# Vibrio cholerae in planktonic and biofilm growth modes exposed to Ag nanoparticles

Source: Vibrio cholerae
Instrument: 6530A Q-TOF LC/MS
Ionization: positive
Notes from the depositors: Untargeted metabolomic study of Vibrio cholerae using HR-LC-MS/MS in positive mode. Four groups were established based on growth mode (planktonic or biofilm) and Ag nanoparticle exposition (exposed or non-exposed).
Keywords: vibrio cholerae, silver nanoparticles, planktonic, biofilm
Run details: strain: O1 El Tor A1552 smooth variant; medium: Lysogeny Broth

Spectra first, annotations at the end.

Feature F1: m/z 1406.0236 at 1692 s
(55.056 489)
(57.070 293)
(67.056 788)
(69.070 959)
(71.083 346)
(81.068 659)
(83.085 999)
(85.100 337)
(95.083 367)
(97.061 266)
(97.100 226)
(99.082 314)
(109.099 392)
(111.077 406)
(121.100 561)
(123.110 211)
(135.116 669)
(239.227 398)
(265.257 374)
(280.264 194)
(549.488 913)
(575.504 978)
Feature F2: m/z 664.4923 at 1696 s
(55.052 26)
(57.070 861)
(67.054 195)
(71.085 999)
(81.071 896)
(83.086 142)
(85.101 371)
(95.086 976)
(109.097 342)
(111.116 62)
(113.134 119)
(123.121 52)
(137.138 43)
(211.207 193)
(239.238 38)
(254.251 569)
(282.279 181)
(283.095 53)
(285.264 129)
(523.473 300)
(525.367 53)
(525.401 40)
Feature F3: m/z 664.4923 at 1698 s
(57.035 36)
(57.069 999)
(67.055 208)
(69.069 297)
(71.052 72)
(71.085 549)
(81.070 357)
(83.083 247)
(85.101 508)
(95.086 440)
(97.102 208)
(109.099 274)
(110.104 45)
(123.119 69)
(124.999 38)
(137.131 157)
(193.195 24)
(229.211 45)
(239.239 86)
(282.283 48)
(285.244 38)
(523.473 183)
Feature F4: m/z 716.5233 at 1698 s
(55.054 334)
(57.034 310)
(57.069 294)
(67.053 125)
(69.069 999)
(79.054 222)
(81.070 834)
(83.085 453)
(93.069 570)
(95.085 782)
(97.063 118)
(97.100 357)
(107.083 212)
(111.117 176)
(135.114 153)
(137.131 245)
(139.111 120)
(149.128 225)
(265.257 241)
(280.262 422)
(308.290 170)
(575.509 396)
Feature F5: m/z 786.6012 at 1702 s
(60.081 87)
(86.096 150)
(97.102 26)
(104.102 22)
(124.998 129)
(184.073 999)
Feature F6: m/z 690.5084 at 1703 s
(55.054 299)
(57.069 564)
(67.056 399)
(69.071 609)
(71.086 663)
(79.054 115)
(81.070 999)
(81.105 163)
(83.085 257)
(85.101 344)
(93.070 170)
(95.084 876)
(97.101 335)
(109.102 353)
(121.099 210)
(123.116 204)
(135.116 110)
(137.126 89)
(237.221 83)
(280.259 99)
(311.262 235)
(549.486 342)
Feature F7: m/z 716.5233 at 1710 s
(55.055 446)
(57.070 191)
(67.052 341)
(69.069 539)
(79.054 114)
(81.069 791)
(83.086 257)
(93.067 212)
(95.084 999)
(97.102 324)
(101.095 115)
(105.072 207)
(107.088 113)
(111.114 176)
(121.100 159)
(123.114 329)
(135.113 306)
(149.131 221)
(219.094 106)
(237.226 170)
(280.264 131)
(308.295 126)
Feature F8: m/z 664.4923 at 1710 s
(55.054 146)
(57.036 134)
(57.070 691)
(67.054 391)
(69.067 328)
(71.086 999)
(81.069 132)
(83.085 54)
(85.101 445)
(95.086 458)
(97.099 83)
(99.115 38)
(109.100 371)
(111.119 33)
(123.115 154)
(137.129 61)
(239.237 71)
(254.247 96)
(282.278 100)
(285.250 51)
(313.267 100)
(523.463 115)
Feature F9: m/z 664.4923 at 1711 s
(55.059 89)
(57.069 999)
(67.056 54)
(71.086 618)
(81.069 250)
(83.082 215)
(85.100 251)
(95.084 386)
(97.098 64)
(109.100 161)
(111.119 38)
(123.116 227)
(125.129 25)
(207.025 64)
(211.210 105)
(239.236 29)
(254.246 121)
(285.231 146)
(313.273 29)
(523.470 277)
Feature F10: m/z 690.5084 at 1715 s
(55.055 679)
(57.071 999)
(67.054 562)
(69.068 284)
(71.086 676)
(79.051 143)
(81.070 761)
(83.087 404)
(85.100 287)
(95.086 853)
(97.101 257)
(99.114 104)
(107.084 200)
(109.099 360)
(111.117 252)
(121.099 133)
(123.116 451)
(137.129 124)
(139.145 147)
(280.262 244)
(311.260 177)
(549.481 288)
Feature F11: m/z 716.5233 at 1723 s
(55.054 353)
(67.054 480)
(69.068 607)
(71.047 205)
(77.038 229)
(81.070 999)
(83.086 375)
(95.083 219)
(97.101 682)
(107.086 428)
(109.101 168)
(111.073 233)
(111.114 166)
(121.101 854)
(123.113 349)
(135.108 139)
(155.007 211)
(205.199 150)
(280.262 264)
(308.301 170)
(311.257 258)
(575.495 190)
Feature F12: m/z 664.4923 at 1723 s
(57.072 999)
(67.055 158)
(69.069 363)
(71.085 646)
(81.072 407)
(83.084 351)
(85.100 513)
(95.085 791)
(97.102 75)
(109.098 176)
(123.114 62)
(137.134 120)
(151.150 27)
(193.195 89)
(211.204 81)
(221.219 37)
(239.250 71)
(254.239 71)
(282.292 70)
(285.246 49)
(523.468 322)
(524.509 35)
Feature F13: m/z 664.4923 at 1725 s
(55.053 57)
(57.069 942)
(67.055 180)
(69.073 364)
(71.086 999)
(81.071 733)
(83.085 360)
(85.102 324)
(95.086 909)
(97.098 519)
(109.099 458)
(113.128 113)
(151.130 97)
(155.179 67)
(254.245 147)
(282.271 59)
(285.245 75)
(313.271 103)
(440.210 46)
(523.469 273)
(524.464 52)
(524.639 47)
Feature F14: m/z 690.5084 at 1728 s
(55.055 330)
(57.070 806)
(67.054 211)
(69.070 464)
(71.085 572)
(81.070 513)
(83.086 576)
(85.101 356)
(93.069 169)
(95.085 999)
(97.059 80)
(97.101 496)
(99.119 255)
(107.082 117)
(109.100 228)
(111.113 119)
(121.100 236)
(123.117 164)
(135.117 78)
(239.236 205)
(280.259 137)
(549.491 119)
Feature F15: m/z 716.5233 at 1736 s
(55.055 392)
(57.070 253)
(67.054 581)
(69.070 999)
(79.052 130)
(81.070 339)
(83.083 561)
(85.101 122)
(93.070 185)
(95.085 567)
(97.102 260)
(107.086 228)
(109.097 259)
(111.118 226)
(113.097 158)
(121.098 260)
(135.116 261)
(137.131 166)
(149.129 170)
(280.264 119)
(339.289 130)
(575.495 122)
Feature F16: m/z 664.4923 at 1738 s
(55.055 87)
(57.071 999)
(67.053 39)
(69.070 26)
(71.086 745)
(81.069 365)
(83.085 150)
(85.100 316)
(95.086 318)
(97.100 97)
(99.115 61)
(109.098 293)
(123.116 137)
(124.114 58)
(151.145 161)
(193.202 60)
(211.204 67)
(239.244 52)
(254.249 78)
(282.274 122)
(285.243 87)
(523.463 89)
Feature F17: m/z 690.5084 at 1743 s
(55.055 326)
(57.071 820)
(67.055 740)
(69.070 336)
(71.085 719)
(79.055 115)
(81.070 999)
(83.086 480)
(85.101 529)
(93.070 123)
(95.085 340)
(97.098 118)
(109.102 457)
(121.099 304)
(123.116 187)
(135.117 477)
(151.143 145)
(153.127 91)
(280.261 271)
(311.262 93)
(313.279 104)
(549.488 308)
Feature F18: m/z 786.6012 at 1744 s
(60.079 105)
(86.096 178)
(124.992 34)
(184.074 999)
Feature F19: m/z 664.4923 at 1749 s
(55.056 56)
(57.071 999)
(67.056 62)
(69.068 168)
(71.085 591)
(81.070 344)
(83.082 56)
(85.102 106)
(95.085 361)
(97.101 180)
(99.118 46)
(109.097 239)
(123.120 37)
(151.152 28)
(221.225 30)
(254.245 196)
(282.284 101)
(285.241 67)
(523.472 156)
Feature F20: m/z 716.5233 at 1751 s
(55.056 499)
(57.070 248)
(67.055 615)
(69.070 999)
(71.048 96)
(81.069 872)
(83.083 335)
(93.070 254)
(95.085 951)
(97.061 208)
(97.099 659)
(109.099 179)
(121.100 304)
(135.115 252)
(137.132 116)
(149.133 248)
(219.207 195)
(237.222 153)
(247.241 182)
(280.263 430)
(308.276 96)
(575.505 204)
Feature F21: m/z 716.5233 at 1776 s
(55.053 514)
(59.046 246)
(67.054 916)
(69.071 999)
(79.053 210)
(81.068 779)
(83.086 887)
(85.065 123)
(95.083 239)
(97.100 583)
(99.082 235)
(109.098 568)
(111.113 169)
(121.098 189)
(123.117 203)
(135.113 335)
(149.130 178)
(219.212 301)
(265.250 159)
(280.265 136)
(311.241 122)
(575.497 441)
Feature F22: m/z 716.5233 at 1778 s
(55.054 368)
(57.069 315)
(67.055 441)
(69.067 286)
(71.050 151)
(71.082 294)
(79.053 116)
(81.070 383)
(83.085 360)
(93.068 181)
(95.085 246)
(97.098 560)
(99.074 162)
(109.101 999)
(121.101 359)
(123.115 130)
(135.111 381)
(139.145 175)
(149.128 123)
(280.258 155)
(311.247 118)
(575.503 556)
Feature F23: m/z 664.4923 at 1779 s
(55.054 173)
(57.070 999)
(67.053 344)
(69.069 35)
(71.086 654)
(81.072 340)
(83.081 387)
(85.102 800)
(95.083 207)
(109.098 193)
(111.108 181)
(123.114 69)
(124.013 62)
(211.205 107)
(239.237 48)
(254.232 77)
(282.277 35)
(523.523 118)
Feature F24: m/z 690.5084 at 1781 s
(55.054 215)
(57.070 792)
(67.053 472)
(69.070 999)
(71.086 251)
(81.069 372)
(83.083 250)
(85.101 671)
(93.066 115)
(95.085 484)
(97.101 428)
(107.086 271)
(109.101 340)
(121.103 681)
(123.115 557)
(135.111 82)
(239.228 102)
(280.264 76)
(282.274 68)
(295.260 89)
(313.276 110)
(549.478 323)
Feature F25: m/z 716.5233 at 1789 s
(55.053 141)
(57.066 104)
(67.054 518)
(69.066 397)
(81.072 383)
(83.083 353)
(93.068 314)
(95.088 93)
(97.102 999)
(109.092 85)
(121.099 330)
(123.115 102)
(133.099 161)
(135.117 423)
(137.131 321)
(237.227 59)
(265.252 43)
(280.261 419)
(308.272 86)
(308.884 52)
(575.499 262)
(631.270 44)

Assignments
F1 (1406.0236): Lipid PE 32:0 (C37H74NO8P, [2M+Na]+); chains and positions are not fixed. This ion alone may not settle the call.
Peak assignments: m/z 280.264 C18H34NO+ | m/z 135.116 C10H15+ | m/z 111.077 C5H12NaO+ | m/z 97.100 C7H13+ | m/z 97.061 C4H10NaO+ | m/z 85.100 C6H13+ | m/z 83.085 C6H11+ | m/z 69.070 C5H9+ | m/z 57.070 C4H9+
F2 (664.4923): Level 3: PE 30:0 | C35H70NO8P | [M+H]+.
Peak assignments: m/z 523.473 C33H63O4+ | m/z 282.279 C18H36NO+ | m/z 111.116 C8H15+ | m/z 95.086 C7H11+ | m/z 85.101 C6H13+ | m/z 83.086 C6H11+ | m/z 81.071 C6H9+ | m/z 71.085 C5H11+ | m/z 67.054 C5H7+ | m/z 57.070 C4H9+
F3 (664.4923): The ion is C35H71NO8P+. Likely class: Glycerophospholipids.
Peak assignments: m/z 523.473 C33H63O4+ | m/z 137.131 C10H17+ | m/z 97.102 C7H13+ | m/z 95.086 C7H11+ | m/z 85.101 C6H13+ | m/z 81.070 C6H9+ | m/z 71.085 C5H11+ | m/z 69.069 C5H9+ | m/z 67.055 C5H7+ | m/z 57.069 C4H9+
F4 (716.5233): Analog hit: PE 36:2 | [M+H]+ | delta -28.0313 | -C2H4. Likely C39H74NO8P, observed as [M+H]+. The scaffold is a hypothesis.
Peak assignments: m/z 280.262 C18H34NO+ | m/z 111.117 C8H15+ | m/z 97.100 C7H13+ | m/z 95.085 C7H11+ | m/z 93.069 C7H9+ | m/z 83.085 C6H11+ | m/z 81.070 C6H9+ | m/z 79.054 C6H7+ | m/z 69.069 C5H9+ | m/z 67.053 C5H7+ | m/z 57.069 C4H9+ | m/z 57.034 C3H5O+ | m/z 55.054 C4H7+
F5 (786.6012): [M+H]+ of PC 36:2, C44H84NO8P (rule-based lipid annotation).
Peak assignments: m/z 184.073 C5H15NO4P+ | m/z 86.096 C5H12N+ | m/z 60.081 C3H10N+
F6 (690.5084): PE 32:1, C37H72NO8P, [M+H]+; phosphatidylethanolamine by its class-specific fragments. Sum composition; the individual chains are not resolved.
Peak assignments: m/z 549.486 C35H65O4+ | m/z 311.262 C22H33N+• | m/z 237.221 C16H29O+ | m/z 135.116 C10H15+ | m/z 123.116 C9H15+ | m/z 97.101 C7H13+ | m/z 95.084 C7H11+ | m/z 93.070 C7H9+ | m/z 85.101 C6H13+ | m/z 83.085 C6H11+ | m/z 81.070 C6H9+ | m/z 79.054 C6H7+ | m/z 71.086 C5H11+ | m/z 69.071 C5H9+ | m/z 57.069 C4H9+ | m/z 55.054 C4H7+
F7 (716.5233): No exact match. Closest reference: PE 34:1 ([M+H]+ 718.5381), shifted by -2.0157 (-H2). Likely C39H74NO8P, observed as [M+H]+. The formula is firmer than the structure.
Peak assignments: m/z 308.295 C20H38NO+ | m/z 280.264 C18H34NO+ | m/z 149.131 C11H17+ | m/z 121.100 C9H13+ | m/z 97.102 C7H13+ | m/z 95.084 C7H11+ | m/z 83.086 C6H11+ | m/z 81.069 C6H9+ | m/z 79.054 C6H7+ | m/z 69.069 C5H9+ | m/z 57.070 C4H9+ | m/z 55.055 C4H7+
F8 (664.4923): Lipid PE 30:0 (C35H70NO8P, [M+H]+); chains and positions are not fixed.
Peak assignments: m/z 282.278 C18H36NO+ | m/z 254.247 C16H32NO+ | m/z 239.237 C16H31O+ | m/z 123.115 C9H15+ | m/z 109.100 C8H13+ | m/z 95.086 C7H11+ | m/z 85.101 C6H13+ | m/z 83.085 C6H11+ | m/z 81.069 C6H9+ | m/z 71.086 C5H11+ | m/z 67.054 C5H7+ | m/z 57.070 C4H9+ | m/z 55.054 C4H7+
F9 (664.4923): Lipid PE 30:0 (C35H70NO8P, [M+H]+); chains and positions are not fixed.
Peak assignments: m/z 523.470 C33H63O4+ | m/z 254.246 C16H32NO+ | m/z 207.025 C3H12O8P+ | m/z 123.116 C9H15+ | m/z 85.100 C6H13+ | m/z 81.069 C6H9+ | m/z 71.086 C5H11+ | m/z 57.069 C4H9+
F10 (690.5084): Lipid PE 32:1 (C37H72NO8P, [M+H]+); chains and positions are not fixed.
Peak assignments: m/z 311.260 C22H33N+• | m/z 280.262 C18H34NO+ | m/z 123.116 C9H15+ | m/z 111.117 C8H15+ | m/z 107.084 C8H11+ | m/z 97.101 C7H13+ | m/z 95.086 C7H11+ | m/z 81.070 C6H9+ | m/z 71.086 C5H11+ | m/z 67.054 C5H7+ | m/z 57.071 C4H9+ | m/z 55.055 C4H7+
F11 (716.5233): Likely formula C39H74NO8P ([M+H]+, ion C39H75NO8P+). Likely class: Glycerophospholipids.
Peak assignments: m/z 311.257 C19H35O3+ | m/z 280.262 C18H34NO+ | m/z 121.101 C9H13+ | m/z 109.101 C8H13+ | m/z 107.086 C8H11+ | m/z 97.101 C7H13+ | m/z 83.086 C6H11+ | m/z 81.070 C6H9+ | m/z 77.038 C6H5+ | m/z 67.054 C5H7+ | m/z 55.054 C4H7+
F12 (664.4923): phosphatidylethanolamine; PE 30:0; C35H70NO8P; [M+H]+.
Peak assignments: m/z 523.468 C33H63O4+ | m/z 211.204 C14H27O+ | m/z 193.195 C14H25+ | m/z 97.102 C7H13+ | m/z 95.085 C7H11+ | m/z 83.084 C6H11+ | m/z 71.085 C5H11+ | m/z 69.069 C5H9+ | m/z 67.055 C5H7+
F13 (664.4923): The ion is C35H71NO8P+. Likely class: Glycerophospholipids.
Peak assignments: m/z 524.464 C32H62NO4+ | m/z 523.469 C33H63O4+ | m/z 313.271 C19H37O3+ | m/z 155.179 C11H23+ | m/z 95.086 C7H11+ | m/z 83.085 C6H11+ | m/z 81.071 C6H9+ | m/z 71.086 C5H11+ | m/z 67.055 C5H7+ | m/z 57.069 C4H9+ | m/z 55.053 C4H7+
F14 (690.5084): The ion is C37H73NO8P+. Likely class: Glycerophospholipids.
Peak assignments: m/z 239.236 C16H31O+ | m/z 135.117 C10H15+ | m/z 123.117 C9H15+ | m/z 97.101 C7H13+ | m/z 95.085 C7H11+ | m/z 93.069 C7H9+ | m/z 85.101 C6H13+ | m/z 83.086 C6H11+ | m/z 81.070 C6H9+ | m/z 71.085 C5H11+ | m/z 69.070 C5H9+ | m/z 67.054 C5H7+ | m/z 57.070 C4H9+ | m/z 55.055 C4H7+
F15 (716.5233): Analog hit: PE 36:2 | [M+H]+ | delta -28.0313 | -C2H4. Ion C39H75NO8P+, neutral C39H74NO8P. Reads as C2H4 fewer (chain two carbons shorter). The scaffold is a hypothesis.
Peak assignments: m/z 339.289 C21H39O3+ | m/z 280.264 C18H34NO+ | m/z 137.131 C10H17+ | m/z 135.116 C10H15+ | m/z 107.086 C8H11+ | m/z 97.102 C7H13+ | m/z 95.085 C7H11+ | m/z 93.070 C7H9+ | m/z 85.101 C6H13+ | m/z 81.070 C6H9+ | m/z 69.070 C5H9+ | m/z 67.054 C5H7+ | m/z 57.070 C4H9+ | m/z 55.055 C4H7+
F16 (664.4923): The ion is C35H71NO8P+. Likely class: Glycerophospholipids.
Peak assignments: m/z 285.243 C17H33O3+ | m/z 254.249 C16H32NO+ | m/z 211.204 C14H27O+ | m/z 123.116 C9H15+ | m/z 97.100 C7H13+ | m/z 95.086 C7H11+ | m/z 83.085 C6H11+ | m/z 81.069 C6H9+ | m/z 71.086 C5H11+ | m/z 57.071 C4H9+ | m/z 55.055 C4H7+
F17 (690.5084): phosphatidylethanolamine; PE 32:1; C37H72NO8P; [M+H]+. Sum composition; the individual chains are not resolved.
Peak assignments: m/z 549.488 C35H65O4+ | m/z 280.261 C18H34NO+ | m/z 153.127 C10H17O+ | m/z 135.117 C10H15+ | m/z 123.116 C9H15+ | m/z 109.102 C8H13+ | m/z 95.085 C7H11+ | m/z 93.070 C7H9+ | m/z 85.101 C6H13+ | m/z 83.086 C6H11+ | m/z 81.070 C6H9+ | m/z 79.055 C6H7+ | m/z 71.085 C5H11+ | m/z 69.070 C5H9+ | m/z 67.055 C5H7+ | m/z 57.071 C4H9+ | m/z 55.055 C4H7+
F18 (786.6012): [M+H]+ of PC 36:2, C44H84NO8P (rule-based lipid annotation). Sum composition; the individual chains are not resolved.
Peak assignments: m/z 184.074 C5H15NO4P+ | m/z 86.096 C5H12N+
F19 (664.4923): Lipid PE 30:0 (C35H70NO8P, [M+H]+); chains and positions are not fixed.
Peak assignments: m/z 523.472 C33H63O4+ | m/z 285.241 C17H33O3+ | m/z 254.245 C16H32NO+ | m/z 97.101 C7H13+ | m/z 95.085 C7H11+ | m/z 85.102 C6H13+ | m/z 81.070 C6H9+ | m/z 71.085 C5H11+ | m/z 57.071 C4H9+
F20 (716.5233): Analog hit: PE 36:2 | [M+H]+ | delta -28.0313 | -C2H4. Ion C39H75NO8P+, neutral C39H74NO8P. Probably C2H4 fewer (chain two carbons shorter); the site is not known. The formula is firmer than the structure.
Peak assignments: m/z 575.505 C37H67O4+ | m/z 280.263 C18H34NO+ | m/z 247.241 C18H31+ | m/z 237.222 C16H29O+ | m/z 149.133 C11H17+ | m/z 137.132 C10H17+ | m/z 121.100 C9H13+ | m/z 95.085 C7H11+ | m/z 93.070 C7H9+ | m/z 81.069 C6H9+ | m/z 71.048 C4H7O+ | m/z 69.070 C5H9+ | m/z 67.055 C5H7+ | m/z 57.070 C4H9+
F21 (716.5233): Fragments are those of a phosphatidylethanolamine. Mass fits PE 34:2, C39H74NO8P, as [M+H]+. Sum composition; the individual chains are not resolved.
Peak assignments: m/z 265.250 C18H33O+ | m/z 123.117 C9H15+ | m/z 97.100 C7H13+ | m/z 85.065 C5H9O+ | m/z 83.086 C6H11+ | m/z 79.053 C6H7+ | m/z 69.071 C5H9+ | m/z 67.054 C5H7+
F22 (716.5233): PE 34:2, C39H74NO8P, [M+H]+; phosphatidylethanolamine by its class-specific fragments.
Peak assignments: m/z 575.503 C37H67O4+ | m/z 121.101 C9H13+ | m/z 109.101 C8H13+ | m/z 95.085 C7H11+ | m/z 83.085 C6H11+ | m/z 81.070 C6H9+ | m/z 79.053 C6H7+ | m/z 71.050 C4H7O+ | m/z 57.069 C4H9+ | m/z 55.054 C4H7+
F23 (664.4923): Lipid PE 30:0 (C35H70NO8P, [M+H]+); chains and positions are not fixed.
Peak assignments: m/z 239.237 C16H31O+ | m/z 211.205 C14H27O+ | m/z 85.102 C6H13+ | m/z 71.086 C5H11+ | m/z 67.053 C5H7+ | m/z 57.070 C4H9+ | m/z 55.054 C4H7+
F24 (690.5084): Lipid PE 32:1 (C37H72NO8P, [M+H]+); chains and positions are not fixed.
Peak assignments: m/z 313.276 C22H35N+• | m/z 280.264 C18H34NO+ | m/z 109.101 C8H13+ | m/z 107.086 C8H11+ | m/z 97.101 C7H13+ | m/z 95.085 C7H11+ | m/z 85.101 C6H13+ | m/z 81.069 C6H9+ | m/z 71.086 C5H11+ | m/z 69.070 C5H9+ | m/z 57.070 C4H9+ | m/z 55.054 C4H7+
F25 (716.5233): Likely formula C39H74NO8P ([M+H]+, ion C39H75NO8P+). Likely class: Glycerophospholipids.
Peak assignments: m/z 575.499 C37H67O4+ | m/z 280.261 C18H34NO+ | m/z 265.252 C18H33O+ | m/z 137.131 C10H17+ | m/z 135.117 C10H15+ | m/z 97.102 C7H13+ | m/z 67.054 C5H7+ | m/z 55.053 C4H7+
